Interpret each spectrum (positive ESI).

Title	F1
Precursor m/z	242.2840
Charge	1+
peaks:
242.2843 = 1.000 <precursor>
57.0703 = 0.334 <C4H9+ loss of C12H27N>
71.0857 = 0.292 <C5H11+ loss of C11H25N>
177.9797 = 0.161
85.1013 = 0.157 <C6H13+ loss of C10H23N>
159.9692 = 0.082
131.9749 = 0.048
178.9743 = 0.047
160.0888 = 0.042
115.8464 = 0.037
85.9552 = 0.034
Result: Composition C16H36N+; not identified further. Observed at 551 s.

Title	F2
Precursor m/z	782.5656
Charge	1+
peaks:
184.0732 = 1.000
146.9817 = 0.819 <C2H5NaO4P+>
86.0964 = 0.446 <C5H12N+>
599.4968 = 0.153
723.4882 = 0.081
782.5613 = 0.078 <precursor>
577.5193 = 0.060 <C37H69O4+>
95.0854 = 0.060 <C7H11+>
57.0703 = 0.056 <C4H9+>
71.0856 = 0.054 <C5H11+>
124.9994 = 0.049
81.0698 = 0.044 <C6H9+>
Result: Composition C42H82NNaO8P+; not identified further. Observed at 563 s.

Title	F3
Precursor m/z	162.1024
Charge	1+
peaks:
162.1024 = 1.000 <precursor>
122.0709 = 0.085 <C6H8N3+ loss of C3H4>
122.0838 = 0.034 <C7H10N2+•>
121.0758 = 0.025 <C7H9N2+ loss of C2H3N>
136.0868 = 0.025 <C7H10N3+ loss of C2H2>
64.9746 = 0.012
Result: Composition C9H12N3+; not identified further. Observed at 572 s.
Possible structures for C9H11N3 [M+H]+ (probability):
3-[2-cyanoethyl(prop-2-ynyl)amino]propanenitrile, C#CCN(CCC#N)CCC#N (21%)
none of these (79%)

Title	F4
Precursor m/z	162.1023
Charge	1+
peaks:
162.1023 = 1.000 <precursor>
122.0715 = 0.098 <C6H8N3+ loss of C3H4>
121.0758 = 0.045 <C7H9N2+ loss of C2H3N>
135.0917 = 0.043 <C8H11N2+ loss of HCN>
122.0840 = 0.029 <C7H10N2+•>
91.8616 = 0.024
145.9227 = 0.023
77.1104 = 0.022
76.0685 = 0.022
76.0729 = 0.019
Result: Composition C9H12N3+; not identified further. Observed at 603 s.

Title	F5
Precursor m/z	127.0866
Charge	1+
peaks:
127.0865 = 1.000 <precursor>
85.0761 = 0.918 <C4H9N2+ loss of C2H2O>
59.0608 = 0.489 <C2H7N2+ loss of C4H4O>
85.0397 = 0.291 <C3H5N2O+ loss of C3H6>
69.0337 = 0.246 <C4H5O+ loss of C2H6N2>
58.0655 = 0.204 <C3H8N+ loss of C3H3NO>
110.0600 = 0.198 <C6H8NO+ loss of NH3>
60.0448 = 0.188 <C2H6NO+ loss of C4H5N>
68.0498 = 0.184 <C4H6N+ loss of C2H5NO>
86.0601 = 0.180 <C4H8NO+ loss of C2H3N>
84.0445 = 0.103 <C4H6NO+ loss of C2H5N>
104.9516 = 0.103
100.0757 = 0.090 <C5H10NO+ loss of HCN>
99.0914 = 0.083 <C5H11N2+ loss of CO>
83.0605 = 0.060 <C4H7N2+ loss of C2H4O>
82.0652 = 0.054 <C5H8N+ loss of CH3NO>
84.0807 = 0.047 <C5H10N+ loss of HNCO>
Result: Composition C6H11N2O+; not identified further. Observed at 605 s.

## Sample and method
Organism: Homo sapiens
Acquired on: Q Exactive
Study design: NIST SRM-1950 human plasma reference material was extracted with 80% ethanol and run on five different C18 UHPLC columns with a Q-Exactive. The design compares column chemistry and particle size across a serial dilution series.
Material: serum (NIST SRM 1950)
Dose: dilution factor 25
Method: Kinetex 1.7 um C18
Extract: 80% ethanol
Dataset: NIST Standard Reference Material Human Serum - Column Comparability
Keywords: GNPS, NIST, Serum, Chromatography
